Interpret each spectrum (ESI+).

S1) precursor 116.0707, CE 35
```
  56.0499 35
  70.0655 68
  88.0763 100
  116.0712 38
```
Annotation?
The ion is C5H10NO2+. It comes off at 12.8 min.
Chance of each structure: N-Formylmorpholine, O=CN1CCOCC1 as [M+H]+ (0.07) | N-Lactoyl ethanolamine, CC(O)C(=O)NCCO as [M+H-H2O]+ (0.06) | 3-hydroxy-3-methylazetidine-1-carbaldehyde, CC1(O)CN(C=O)C1 as [M+H]+ (0.05) | other (0.82)
Peaks: 56.0499 = C3H6N+ loss of C2H4O2 | 70.0655 = C4H8N+ loss of CH2O2 | 88.0763 = C4H10NO+ loss of CO | 116.0712 = precursor

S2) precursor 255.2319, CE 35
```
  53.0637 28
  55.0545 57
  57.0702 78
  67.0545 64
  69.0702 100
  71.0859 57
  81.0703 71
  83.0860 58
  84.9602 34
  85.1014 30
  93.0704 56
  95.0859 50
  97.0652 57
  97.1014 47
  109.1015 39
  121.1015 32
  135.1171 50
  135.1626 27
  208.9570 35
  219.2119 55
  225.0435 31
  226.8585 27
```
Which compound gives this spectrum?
The ion is C16H31O2+. It comes off at 12.7 min.
Peaks: 55.0545 = C4H7+ | 57.0702 = C4H9+ | 67.0545 = C5H7+ | 69.0702 = C5H9+ | 71.0859 = C5H11+ | 81.0703 = C6H9+ | 83.0860 = C6H11+ | 85.1014 = C6H13+ | 93.0704 = C7H9+ | 95.0859 = C7H11+ | 97.0652 = C6H9O+ | 97.1014 = C7H13+ | 109.1015 = C8H13+ | 121.1015 = C9H13+ | 135.1171 = C10H15+ | 219.2119 = C16H27+ loss of 2 H2O

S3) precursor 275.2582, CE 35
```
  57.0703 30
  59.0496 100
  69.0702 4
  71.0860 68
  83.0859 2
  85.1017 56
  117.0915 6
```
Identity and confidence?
C16H35O3+; most likely C16H34O3 as [M+H]+. No structure assigned. It comes off at 12.8 min.
Chance of each structure for C16H34O3 [M+H]+: 1-(1-decoxypropan-2-yloxy)propan-2-ol, CCCCCCCCCCOCC(C)OCC(C)O (0.11) | CC(C)CCCC(C)CCOCC(C)OCC(C)O (in silico) (0.08) | other (0.81)
Peaks: 57.0703 = C4H9+ | 59.0496 = C3H7O+ | 69.0702 = C5H9+ | 71.0860 = C5H11+ | 85.1017 = C6H13+ | 117.0915 = C6H13O2+

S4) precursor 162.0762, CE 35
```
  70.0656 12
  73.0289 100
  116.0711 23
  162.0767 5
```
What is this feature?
The ion is C6H12NO4+. It comes off at 12.7 min.
Peaks: 70.0656 = C4H8N+ loss of C2H4O4 | 73.0289 = C3H5O2+ loss of C3H7NO2 | 116.0711 = C5H10NO2+ loss of CH2O2 | 162.0767 = precursor

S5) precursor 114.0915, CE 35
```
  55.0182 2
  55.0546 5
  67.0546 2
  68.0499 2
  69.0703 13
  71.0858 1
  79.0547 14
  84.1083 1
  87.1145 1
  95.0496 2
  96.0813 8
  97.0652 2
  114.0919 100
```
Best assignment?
The ion is C6H12NO+. It comes off at 12.7 min.
Peaks: 55.0182 = C3H3O+ loss of C3H9N | 55.0546 = C4H7+ loss of C2H5NO | 67.0546 = C5H7+ loss of CH5NO | 68.0499 = C4H6N+ loss of C2H6O | 69.0703 = C5H9+ loss of CH3NO | 71.0858 = C5H11+ loss of HNCO | 79.0547 = C6H7+ loss of H2O + NH3 | 96.0813 = C6H10N+ loss of H2O | 97.0652 = C6H9O+ loss of NH3 | 114.0919 = precursor

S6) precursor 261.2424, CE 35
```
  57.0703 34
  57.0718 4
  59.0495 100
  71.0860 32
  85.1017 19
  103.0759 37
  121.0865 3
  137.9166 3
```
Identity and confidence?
C15H33O3+; most likely C15H32O3 as [M+H]+. No structure assigned. Class: Organooxygen compounds. It comes off at 12.8 min.
Chance of each structure for C15H32O3 [M+H]+: 1-[2-(2-methoxyethoxy)ethoxy]decane, CCCCCCCCCCOCCOCCOC (0.45) | other (0.55)
Peaks: 57.0703 = C4H9+ | 59.0495 = C3H7O+ | 71.0860 = C5H11+ | 85.1017 = C6H13+ | 103.0759 = C5H11O2+

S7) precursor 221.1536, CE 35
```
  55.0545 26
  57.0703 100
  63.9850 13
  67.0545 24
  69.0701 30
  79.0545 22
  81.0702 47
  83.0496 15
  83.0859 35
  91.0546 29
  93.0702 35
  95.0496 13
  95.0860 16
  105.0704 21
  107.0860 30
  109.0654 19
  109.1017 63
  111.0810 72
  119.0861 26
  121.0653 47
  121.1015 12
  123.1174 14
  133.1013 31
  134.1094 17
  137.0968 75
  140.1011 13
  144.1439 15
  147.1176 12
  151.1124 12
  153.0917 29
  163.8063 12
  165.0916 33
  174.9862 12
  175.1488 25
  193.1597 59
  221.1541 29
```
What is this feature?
The ion is C14H21O2+. It comes off at 12.8 min.
Peaks: 55.0545 = C4H7+ | 57.0703 = C4H9+ | 67.0545 = C5H7+ | 69.0701 = C5H9+ | 79.0545 = C6H7+ | 81.0702 = C6H9+ | 83.0496 = C5H7O+ | 83.0859 = C6H11+ | 91.0546 = C7H7+ | 93.0702 = C7H9+ | 95.0496 = C6H7O+ | 95.0860 = C7H11+ | 105.0704 = C8H9+ | 107.0860 = C8H11+ | 109.0654 = C7H9O+ | 109.1017 = C8H13+ | 111.0810 = C7H11O+ | 119.0861 = C9H11+ | 121.0653 = C8H9O+ | 121.1015 = C9H13+ | 123.1174 = C9H15+ loss of C5H6O2 | 133.1013 = C10H13+ loss of C4H8O2 | 134.1094 = C10H14+• | 137.0968 = C9H13O+ loss of C5H8O | 147.1176 = C11H15+ loss of C3H6O2 | 151.1124 = C10H15O+ loss of C4H6O | 153.0917 = C9H13O2+ loss of C5H8 | 165.0916 = C10H13O2+ loss of C4H8 | 175.1488 = C13H19+ loss of CH2O2 | 193.1597 = C13H21O+ loss of CO | 221.1541 = precursor

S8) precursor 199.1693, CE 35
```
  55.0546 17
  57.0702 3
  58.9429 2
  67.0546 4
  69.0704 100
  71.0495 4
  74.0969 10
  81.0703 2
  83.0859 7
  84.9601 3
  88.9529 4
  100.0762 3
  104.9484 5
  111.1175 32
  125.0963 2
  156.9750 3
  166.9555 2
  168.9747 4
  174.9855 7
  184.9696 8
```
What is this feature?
The ion is C12H23O2+. It comes off at 12.8 min.
Peaks: 55.0546 = C4H7+ | 69.0704 = C5H9+ | 83.0859 = C6H11+ | 111.1175 = C8H15+ loss of C4H8O2

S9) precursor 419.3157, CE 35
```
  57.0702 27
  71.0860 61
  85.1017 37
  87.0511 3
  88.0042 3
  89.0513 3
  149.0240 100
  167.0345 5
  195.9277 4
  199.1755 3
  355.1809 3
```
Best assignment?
Formula only (level 4): C26H42O4, [M+H]+. It comes off at 12.8 min.
Peaks: 57.0702 = C4H9+ | 71.0860 = C5H11+ | 85.1017 = C6H13+ | 149.0240 = C8H5O3+ | 167.0345 = C8H7O4+

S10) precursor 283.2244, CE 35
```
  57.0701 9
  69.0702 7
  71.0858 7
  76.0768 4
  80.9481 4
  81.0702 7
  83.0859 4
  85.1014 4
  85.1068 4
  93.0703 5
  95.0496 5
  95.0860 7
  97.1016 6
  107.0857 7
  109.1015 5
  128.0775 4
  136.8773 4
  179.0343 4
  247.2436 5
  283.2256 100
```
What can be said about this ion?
C15H32NaO3+; most likely C15H32O3 as [M+Na]+. No structure assigned. This ion alone may not settle the call. It comes off at 12.8 min.
Peaks: 57.0701 = C4H9+ | 69.0702 = C5H9+ | 71.0858 = C5H11+ | 81.0702 = C6H9+ | 83.0859 = C6H11+ | 85.1014 = C6H13+ | 93.0703 = C7H9+ | 95.0860 = C7H11+ | 97.1016 = C7H13+ | 107.0857 = C8H11+ | 109.1015 = C8H13+ | 283.2256 = precursor

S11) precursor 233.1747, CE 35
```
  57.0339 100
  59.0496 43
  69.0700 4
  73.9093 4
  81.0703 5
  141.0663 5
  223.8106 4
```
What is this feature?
The ion is C12H25O4+. It comes off at 12.8 min.
Chance of each structure: C=CCOCC(C)OCC(C)OCC(C)O as [M+H]+ (0.05) | Tetrapropylene glycol, CC(O)COC(C)COC(C)COC(C)CO as [M+H-H2O]+ (0.05) | other (0.90)
Peaks: 57.0339 = C3H5O+ | 59.0496 = C3H7O+ | 81.0703 = C6H9+

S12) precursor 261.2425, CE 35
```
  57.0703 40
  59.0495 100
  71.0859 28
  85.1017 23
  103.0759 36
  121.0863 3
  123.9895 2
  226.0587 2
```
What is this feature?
C15H33O3+; most likely C15H32O3 as [M+H]+. No structure assigned. Class: Organooxygen compounds. It comes off at 12.7 min.
Chance of each structure for C15H32O3 [M+H]+: 1-[2-(2-methoxyethoxy)ethoxy]decane, CCCCCCCCCCOCCOCCOC (0.45) | other (0.55)
Peaks: 57.0703 = C4H9+ | 59.0495 = C3H7O+ | 71.0859 = C5H11+ | 85.1017 = C6H13+ | 103.0759 = C5H11O2+

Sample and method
Species: Vibrio cholerae
Acquired on: Thermo Fusion Orbitrap
Strain: N16961 background
Method: rp pos
Material: bacterial cells
Dataset: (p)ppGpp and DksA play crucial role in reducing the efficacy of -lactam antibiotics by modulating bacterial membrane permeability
